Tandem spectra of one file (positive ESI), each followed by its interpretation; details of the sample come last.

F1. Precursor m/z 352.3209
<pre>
95.086=100% (C7H11+)
81.071=93% (C6H9+)
335.294=64%
109.102=62% (C8H13+)
123.117=54% (C9H15+)
67.055=46% (C5H7+)
142.160=30%
83.087=30% (C6H11+)
141.128=28% (C9H17O+)
137.132=27% (C10H17+)
71.086=24% (C5H11+)
69.071=22% (C5H9+)
336.299=21%
161.133=20% (C12H17+)
</pre>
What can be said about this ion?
The ion is C22H42NO2+. Class: Fatty Acyls. Eluted at 14.5 min. Energy setting: 30.

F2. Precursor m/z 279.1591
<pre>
149.024=100% (C8H5O3+)
150.027=9%
153.956=9%
135.946=8%
57.071=7% (C4H9+)
179.000=6%
160.990=3%
209.081=3%
136.953=3%
167.034=2%
191.071=2%
</pre>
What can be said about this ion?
Ion C16H23O4+, likely [M+H]+ of C16H22O4; structure open. Eluted at 19.5 min. Energy setting: 30.
Chance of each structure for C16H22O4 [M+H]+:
  Dibutyl phthalate, CCCCOC(=O)c1ccccc1C(=O)OCCCC: 30%
  Diisobutyl phthalate, CC(C)COC(=O)c1ccccc1C(=O)OCC(C)C: 9%
  other: 61%

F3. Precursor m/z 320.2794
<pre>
111.117=100% (C8H15+)
285.243=45% (C17H33O3+ (H2O + NH3 lost))
69.071=27% (C5H9+)
211.206=26% (C14H27O+)
71.086=22% (C5H11+)
57.071=21% (C4H9+)
129.128=21% (C8H17O+)
95.086=17% (C7H11+)
109.102=16% (C8H13+)
85.102=13% (C6H13+)
199.170=12%
286.246=10%
112.121=10%
81.071=9% (C6H9+)
</pre>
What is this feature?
Ion C17H38NO4+, likely [M+NH4]+ of C17H34O4; structure open. Eluted at 13.7 min. Energy setting: 30.

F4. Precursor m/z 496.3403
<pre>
184.074=100% (C5H15NO4P+)
104.108=75% (C5H14NO+)
89.060=12%
86.097=11% (C5H12N+)
185.077=9%
420.445=7%
463.121=6%
304.851=6%
105.111=5%
203.783=5%
54.053=5%
</pre>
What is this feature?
LPC 16:0, C24H50NO7P, [M+H]+; lysophosphatidylcholine by its class-specific fragments. Eluted at 13.6 min. Energy setting: 30.

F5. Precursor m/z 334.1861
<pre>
103.040=100% (C4H7O3+)
97.065=42% (C6H9O+)
121.050=39% (C4H9O4+)
250.936=38%
252.922=31%
113.060=31% (C6H9O2+)
149.024=27% (C8H5O3+)
89.060=27% (C4H9O2+)
271.876=20%
232.925=20%
85.102=19% (C6H13+)
253.864=18%
277.792=15%
123.080=15% (C8H11O+)
</pre>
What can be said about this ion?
The ion is C15H28NO7+. Eluted at 18.0 min. Energy setting: 30.

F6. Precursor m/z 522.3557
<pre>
184.074=100% (C5H15NO4P+)
86.097=5% (C5H12N+)
185.077=4%
125.000=3%
</pre>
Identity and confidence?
The ion is C26H53NO7P+. Class: Glycerophospholipids. Eluted at 13.6 min. Energy setting: 30.

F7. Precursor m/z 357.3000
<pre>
115.040=100% (C5H7O3+)
89.060=87%
133.086=48%
69.071=42% (C5H9+)
109.102=39% (C8H13+)
121.102=35% (C9H13+)
133.051=35% (C5H9O4+)
123.080=27% (C8H11O+)
95.086=26% (C7H11+)
161.097=24% (C11H13O+)
71.086=24% (C5H11+)
93.070=24% (C7H9+)
57.071=23% (C4H9+)
248.749=22%
</pre>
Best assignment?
Ion C21H41O4+, likely [M+H]+ of C21H40O4; structure open. Eluted at 13.4 min. Energy setting: 30.

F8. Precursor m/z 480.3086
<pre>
339.290=100% (C21H39O3+)
340.294=31%
95.086=13% (C7H11+)
83.086=12% (C6H11+)
121.102=10% (C9H13+)
97.102=9% (C7H13+)
442.960=8%
299.065=8%
109.102=8% (C8H13+)
189.235=8%
149.134=8%
69.071=7% (C5H9+)
67.055=7% (C5H7+)
117.148=7%
</pre>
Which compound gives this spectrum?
Level 3: LPE 18:1 | C23H46NO7P | [M+H]+. The chain is known only by its carbons and double bonds. Eluted at 14.2 min. Energy setting: 30.

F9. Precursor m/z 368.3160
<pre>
81.071=100% (C6H9+)
175.148=82% (C13H19+)
123.117=76% (C9H15+)
95.086=68% (C7H11+)
67.055=55% (C5H7+)
109.102=51% (C8H13+)
350.306=46% (C22H40NO2+ (H2O lost))
228.197=45% (C13H26NO2+)
193.159=43% (C13H21O+)
83.086=30% (C6H11+)
97.102=28% (C7H13+)
111.081=21% (C7H11O+)
69.071=19% (C5H9+)
111.117=18% (C8H15+)
</pre>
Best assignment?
The ion is C22H42NO3+. Eluted at 19.7 min. Energy setting: 30.

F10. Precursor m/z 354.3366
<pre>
97.102=100% (C7H13+)
95.086=82% (C7H11+)
69.071=76% (C5H9+)
83.086=74% (C6H11+)
81.071=62% (C6H9+)
109.102=56% (C8H13+)
57.071=43% (C4H9+)
111.118=41% (C8H15+)
71.086=39% (C5H11+)
67.055=29% (C5H7+)
175.148=27% (C13H19+)
121.102=27% (C9H13+)
123.117=27% (C9H15+)
149.133=22% (C11H17+)
</pre>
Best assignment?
The ion is C22H44NO2+. Eluted at 17.3 min. Energy setting: 30.

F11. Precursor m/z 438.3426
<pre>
103.040=100% (C4H7O3+)
103.076=57% (C5H11O2+)
89.061=43% (C4H9O2+)
71.086=30% (C5H11+)
133.086=28% (C6H13O3+)
57.071=28% (C4H9+)
85.102=26% (C6H13+)
59.050=22% (C3H7O+)
87.045=17% (C4H7O2+)
121.086=16% (C5H13O3+)
147.065=13% (C6H11O4+)
207.123=11% (C9H19O5+)
131.071=11% (C6H11O3+)
147.101=8% (C7H15O3+)
</pre>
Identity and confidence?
Ion C22H48NO7+, likely [M+NH4]+ of C22H44O7; structure open. Eluted at 12.8 min. Energy setting: 30.
Chance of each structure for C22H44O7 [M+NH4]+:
  3,6,9,12,15-Pentaoxaheptacosanoicacid, CCCCCCCCCCCCOCCOCCOCCOCCOCC(=O)O: 49%
  other: 51%

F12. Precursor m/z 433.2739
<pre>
181.029=100%
163.018=85%
345.222=81% (C25H29O+ (C4H8O2 lost))
373.217=36% (C26H29O2+ (C3H8O lost))
182.951=21%
335.202=20% (C23H27O2+ (C6H10O lost))
346.227=17%
223.076=17% (C15H11O2+)
145.008=14%
363.233=13% (C25H31O2+ (C4H6O lost))
387.268=12% (C28H35O+ (CH2O2 lost))
161.030=8%
317.191=8% (C23H25O+)
374.221=8%
</pre>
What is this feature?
Level 4: C29H37O3+. Eluted at 13.6 min. Energy setting: 30.

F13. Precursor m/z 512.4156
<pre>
89.061=100% (C4H9O2+)
133.086=59% (C6H13O3+)
85.102=16% (C6H13+)
177.114=13% (C8H17O4+)
57.071=12% (C4H9+)
71.087=12% (C5H11+)
497.924=8%
73.065=8% (C4H9O+)
119.078=8%
430.953=7%
457.376=7%
99.088=6%
</pre>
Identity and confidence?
Ion C26H58NO8+, likely [M+NH4]+ of C26H54O8; structure open. Class: Organooxygen compounds. Eluted at 13.1 min. Energy setting: 30.
Chance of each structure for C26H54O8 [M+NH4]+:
  Dodecylheptaglycol, CCCCCCCCCCCCOCCOCCOCCOCCOCCOCCOCCO: 32%
  CCCCCCCCCCC(C)OCCOCCOCCOCCOCCOCCOCCO (in silico): 4%
  other: 64%

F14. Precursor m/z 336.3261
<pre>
95.086=100% (C7H11+)
111.117=100% (C8H15+)
101.060=81%
109.102=80% (C8H13+)
69.071=78% (C5H9+)
83.086=65% (C6H11+)
319.300=64% (C22H39O+ (NH3 lost))
97.065=62% (C6H9O+)
81.071=52% (C6H9+)
123.081=44% (C8H11O+)
123.118=41% (C9H15+)
135.118=41% (C10H15+)
121.101=37% (C9H13+)
97.102=37% (C7H13+)
</pre>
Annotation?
The ion is C22H42NO+. Eluted at 17.8 min. Energy setting: 30.

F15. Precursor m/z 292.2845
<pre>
107.071=100% (C4H11O3+)
89.061=76%
71.086=34% (C5H11+)
57.071=33% (C4H9+)
85.102=19% (C6H13+)
208.956=7%
149.024=6%
167.129=5%
275.258=5% (C16H35O3+ (NH3 lost))
101.060=4% (C5H9O2+)
90.064=4%
108.074=3%
226.927=3%
228.922=2%
</pre>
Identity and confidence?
Ion C16H38NO3+, likely [M+NH4]+ of C16H34O3; structure open. Class: Organooxygen compounds. Eluted at 13.8 min. Energy setting: 30.
Chance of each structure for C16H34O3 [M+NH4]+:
  2-(2-dodecoxyethoxy)ethanol, CCCCCCCCCCCCOCCOCCO: 48%
  other: 52%

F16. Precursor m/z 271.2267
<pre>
175.149=100% (C13H19+ (C3H12O3 lost))
95.086=89% (C7H11+)
109.102=88% (C8H13+)
193.159=57% (C13H21O+ (C3H10O2 lost))
81.071=43% (C6H9+)
83.086=43% (C6H11+)
97.102=38% (C7H13+)
119.086=35% (C9H11+)
211.170=26% (C13H23O2+ (C3H8O lost))
135.117=26% (C10H15+)
67.055=23% (C5H7+)
69.071=20% (C5H9+)
133.101=20% (C10H13+)
176.152=18%
</pre>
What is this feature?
The ion is C16H31O3+. Eluted at 19.6 min. Energy setting: 30.

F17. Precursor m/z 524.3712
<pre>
184.074=100% (C5H15NO4P+)
104.108=80% (C5H14NO+)
524.373=11% (C26H55NO7P+ (precursor))
86.097=10% (C5H12N+)
346.423=10%
432.011=9%
502.916=9%
189.794=8%
168.042=7% (C4H11NO4P+)
152.888=7%
</pre>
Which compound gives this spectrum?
Level 3: LPC 18:0 | C26H54NO7P | [M+H]+. The spectrum gives chain length, not branching or attachment site. Eluted at 18.1 min. Energy setting: 30.

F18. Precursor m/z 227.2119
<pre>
95.086=100% (C7H11+)
175.148=86%
109.102=75% (C8H13+)
83.086=47% (C6H11+)
193.159=40%
81.071=39% (C6H9+)
97.102=36% (C7H13+)
67.055=22% (C5H7+)
133.102=21%
69.071=19% (C5H9+)
151.148=16% (C11H19+ (C2H8N2O lost))
119.086=16% (C9H11+)
111.081=16% (C7H11O+)
147.117=15%
</pre>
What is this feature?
The ion is C13H27N2O+. Eluted at 19.8 min. Energy setting: 30.

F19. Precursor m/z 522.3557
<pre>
184.074=100% (C5H15NO4P+)
104.108=71% (C5H14NO+)
86.097=12% (C5H12N+)
522.354=8% (C26H53NO7P+ (precursor))
185.077=5%
504.346=4% (C26H51NO6P+ (H2O lost))
60.082=4%
105.111=4%
339.289=3%
125.000=3%
</pre>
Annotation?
[M+H]+ of LPC 18:1, C26H52NO7P (rule-based lipid annotation). Eluted at 14.5 min. Energy setting: 30.

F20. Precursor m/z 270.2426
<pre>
175.148=100% (C13H19+ (C3H13NO2 lost))
95.086=85% (C7H11+)
109.102=66% (C8H13+)
193.159=61% (C13H21O+ (C3H11NO lost))
83.086=38% (C6H11+)
97.102=37% (C7H13+)
81.071=30% (C6H9+)
211.170=25% (C13H23O2+ (C3H9N lost))
133.101=24% (C10H13+)
228.196=20% (C13H26NO2+ (C3H6 lost))
67.055=19% (C5H7+)
151.149=17% (C11H19+)
69.071=17% (C5H9+)
119.086=15% (C9H11+)
</pre>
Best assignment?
The ion is C16H32NO2+. Eluted at 19.7 min. Energy setting: 30.

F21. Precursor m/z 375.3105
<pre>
139.112=100% (C9H15O+)
121.102=40% (C9H13+)
357.301=32% (C21H41O4+ (H2O lost))
157.123=32% (C9H17O2+)
81.071=29% (C6H9+)
97.065=17% (C6H9O+)
69.071=16% (C5H9+)
71.086=14% (C5H11+)
123.117=14% (C9H15+)
67.055=13% (C5H7+)
95.086=12% (C7H11+)
115.040=11% (C5H7O3+)
358.305=11%
111.117=10% (C8H15+)
</pre>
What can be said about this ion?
Ion C21H43O5+, likely [M+H]+ of C21H42O5; structure open. Eluted at 15.2 min. Energy setting: 30.

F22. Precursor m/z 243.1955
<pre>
81.071=100% (C6H9+)
95.086=96% (C7H11+)
107.086=61% (C8H11+)
67.055=48% (C5H7+)
83.086=45% (C6H11+)
93.071=43% (C7H9+)
131.086=40% (C10H11+)
79.055=37% (C6H7+)
121.102=34% (C9H13+)
163.149=34% (C12H19+ (C2H8O3 lost))
97.102=29% (C7H13+)
69.071=28% (C5H9+)
226.180=23%
109.102=23% (C8H13+)
</pre>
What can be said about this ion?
The ion is C14H27O3+. Eluted at 19.7 min. Energy setting: 30.

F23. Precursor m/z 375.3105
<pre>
163.149=100% (C12H19+)
357.300=65% (C21H41O4+ (H2O lost))
81.071=63% (C6H9+)
95.086=57% (C7H11+)
181.159=57% (C12H21O+)
109.102=52% (C8H13+)
83.086=43% (C6H11+)
199.170=25% (C12H23O2+)
121.102=25% (C9H13+)
111.081=24% (C7H11O+)
107.086=23% (C8H11+)
97.065=20% (C6H9O+)
97.102=19% (C7H13+)
85.102=18% (C6H13+)
</pre>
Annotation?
Ion C21H43O5+, likely [M+H]+ of C21H42O5; structure open. Eluted at 14.5 min. Energy setting: 30.

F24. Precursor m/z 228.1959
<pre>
95.086=100% (C7H11+)
109.102=80% (C8H13+)
175.148=74% (C13H19+ (2 H2O + NH3 lost))
83.086=46% (C6H11+)
81.071=36% (C6H9+)
97.102=35% (C7H13+)
193.159=34% (C13H21O+ (H2O + NH3 lost))
133.102=22% (C10H13+ (C3H13NO2 lost))
67.055=21% (C5H7+)
69.071=20% (C5H9+)
119.086=17% (C9H11+)
151.148=16% (C11H19+ (C2H7NO2 lost))
111.081=15% (C7H11O+)
84.960=14%
</pre>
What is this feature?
The ion is C13H26NO2+. Class: Fatty Acyls. Eluted at 19.8 min. Energy setting: 30.

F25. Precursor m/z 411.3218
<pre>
130.050=100% (C5H8NO3+)
147.077=53% (C5H11N2O3+)
129.066=44% (C5H9N2O2+)
84.045=20% (C4H6NO+)
83.061=14% (C4H7N2+)
109.102=13% (C8H13+)
101.072=12% (C4H9N2O+)
83.086=8% (C6H11+)
97.101=7% (C7H13+)
95.086=7% (C7H11+)
265.251=7%
121.101=7% (C9H13+)
151.149=6% (C11H19+)
69.071=6% (C5H9+)
</pre>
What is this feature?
Ion C23H43N2O4+, likely [M+H]+ of C23H42N2O4; structure open. Class: Carboxylic acids and derivatives. Eluted at 14.7 min. Energy setting: 30.

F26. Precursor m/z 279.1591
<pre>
149.024=100% (C8H5O3+)
150.027=8%
135.946=8%
153.956=7%
57.071=7% (C4H9+)
179.000=5%
209.081=3%
160.990=2%
191.070=2%
</pre>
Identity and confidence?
Ion C16H23O4+, likely [M+H]+ of C16H22O4; structure open. Class: Benzene and substituted derivatives. Eluted at 18.7 min. Energy setting: 30.
Chance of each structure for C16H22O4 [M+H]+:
  Dibutyl phthalate, CCCCOC(=O)c1ccccc1C(=O)OCCCC: 30%
  Diisobutyl phthalate, CC(C)COC(=O)c1ccccc1C(=O)OCC(C)C: 9%
  other: 61%

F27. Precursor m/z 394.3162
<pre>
163.097=100% (C7H15O4+)
103.040=89% (C4H7O3+)
59.050=56% (C3H7O+)
89.061=49% (C4H9O2+)
87.045=46% (C4H7O2+)
103.076=46% (C5H11O2+)
71.086=37% (C5H11+)
57.071=34% (C4H9+)
147.102=23% (C7H15O3+)
85.102=20% (C6H13+)
191.092=17% (C8H15O5+)
209.104=16% (C8H17O6+)
150.027=14%
77.061=13%
</pre>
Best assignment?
Ion C20H44NO6+, likely [M+NH4]+ of C20H40O6; structure open. Eluted at 12.9 min. Energy setting: 30.
Chance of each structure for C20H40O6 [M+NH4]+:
  2-[2-[2-(2-dodecoxyethoxy)ethoxy]ethoxy]acetic acid, CCCCCCCCCCCCOCCOCCOCCOCC(=O)O: 44%
  other: 56%

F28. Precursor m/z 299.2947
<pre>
257.248=100% (C16H33O2+ (C3H6 lost))
57.071=81% (C4H9+)
95.086=69% (C7H11+)
71.086=66% (C5H11+)
89.061=52%
69.071=40% (C5H9+)
85.102=39% (C6H13+)
109.102=36% (C8H13+)
81.071=35% (C6H9+)
258.252=34%
83.086=34% (C6H11+)
97.102=32% (C7H13+)
103.076=25% (C5H11O2+)
67.055=20% (C5H7+)
</pre>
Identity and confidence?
Ion C19H39O2+, likely [M+H]+ of C19H38O2; structure open. Class: Fatty Acyls. Eluted at 18.5 min. Energy setting: 30.

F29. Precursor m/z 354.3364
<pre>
97.102=100% (C7H13+)
95.086=90% (C7H11+)
83.086=88% (C6H11+)
111.118=74% (C8H15+)
69.071=57% (C5H9+)
81.071=53% (C6H9+)
109.102=51% (C8H13+)
71.086=48% (C5H11+)
155.144=40% (C10H19O+)
57.071=39% (C4H9+)
123.117=33% (C9H15+)
319.301=31% (C22H39O+ (H2O + NH3 lost))
137.133=29% (C10H17+)
301.289=28% (C22H37+ (2 H2O + NH3 lost))
</pre>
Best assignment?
The ion is C22H44NO2+. Eluted at 16.8 min. Energy setting: 30.

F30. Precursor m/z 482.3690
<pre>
103.040=100% (C4H7O3+)
89.061=67% (C4H9O2+)
71.086=38% (C5H11+)
57.071=35% (C4H9+)
85.102=29% (C6H13+)
103.076=28% (C5H11O2+)
133.087=27% (C6H13O3+)
87.045=22% (C4H7O2+)
59.050=17% (C3H7O+)
175.098=14%
469.803=12%
130.963=12%
147.102=11% (C7H15O3+)
104.138=11%
</pre>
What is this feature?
Ion C24H52NO8+, likely [M+NH4]+ of C24H48O8; structure open. Eluted at 12.7 min. Energy setting: 30.
Chance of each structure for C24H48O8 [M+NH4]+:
  3,6,9,12,15,18-Hexaoxatriacontanoic acid, CCCCCCCCCCCCOCCOCCOCCOCCOCCOCC(=O)O: 24%
  CCCCCCCCOCCOCCOCCOCCOCCOCC(=O)OC(C)(C)C: 7%
  other: 69%

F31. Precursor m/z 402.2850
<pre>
181.050=100% (C9H9O4+)
109.065=26% (C7H9O+)
199.061=21% (C9H11O5+)
255.122=9%
182.052=9%
153.055=4% (C8H9O3+)
89.060=4%
97.065=4%
171.066=3%
137.060=3%
109.102=3%
95.086=3%
57.071=2%
81.071=2%
</pre>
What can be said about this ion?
Ion C21H40NO6+, likely [M+NH4]+ of C21H36O6; structure open. Eluted at 13.1 min. Energy setting: 30.
Chance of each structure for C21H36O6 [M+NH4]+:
  tributyl cyclohexane-1,2,4-tricarboxylate, CCCCOC(=O)C1CCC(C(=O)OCCCC)C(C(=O)OCCCC)C1: 22%
  tributyl cyclohexane-1,2,3-tricarboxylate, CCCCOC(=O)C1CCCC(C(=O)OCCCC)C1C(=O)OCCCC: 13%
  tributyl cyclohexane-1,3,5-tricarboxylate, CCCCOC(=O)C1CC(C(=O)OCCCC)CC(C(=O)OCCCC)C1: 11%
  tris(2-methylpropyl) cyclohexane-1,2,3-tricarboxylate, CC(C)COC(=O)C1CCCC(C(=O)OCC(C)C)C1C(=O)OCC(C)C: 9%
  tris(2-methylpropyl) cyclohexane-1,3,5-tricarboxylate, CC(C)COC(=O)C1CC(C(=O)OCC(C)C)CC(C(=O)OCC(C)C)C1: 7%
  other: 38%

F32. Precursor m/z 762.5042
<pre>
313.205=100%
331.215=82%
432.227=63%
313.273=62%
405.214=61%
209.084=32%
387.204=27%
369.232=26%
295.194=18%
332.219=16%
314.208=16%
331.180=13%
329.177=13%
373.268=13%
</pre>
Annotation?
Unknown. Eluted at 18.4 min. Energy setting: 30.

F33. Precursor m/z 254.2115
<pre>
95.086=100% (C7H11+)
121.101=85% (C9H13+)
201.164=82% (C15H21+ (2 H2O + NH3 lost))
109.102=81% (C8H13+)
161.133=73% (C12H17+ (C3H11NO2 lost))
197.118=48%
135.117=43% (C10H15+)
57.071=42% (C4H9+)
81.071=41% (C6H9+)
219.174=41% (C15H23O+ (H2O + NH3 lost))
238.217=39%
123.117=36% (C9H15+)
105.071=35% (C8H9+)
119.086=34% (C9H11+)
</pre>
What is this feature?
The ion is C15H28NO2+. Eluted at 19.5 min. Energy setting: 30.

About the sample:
Organism listed for the study: Reticulitermes speratus
Acquired on: Q Exactive
This injection: tissue: Queen food; organism: Reticulitermes speratus; isolate: QF_MT552
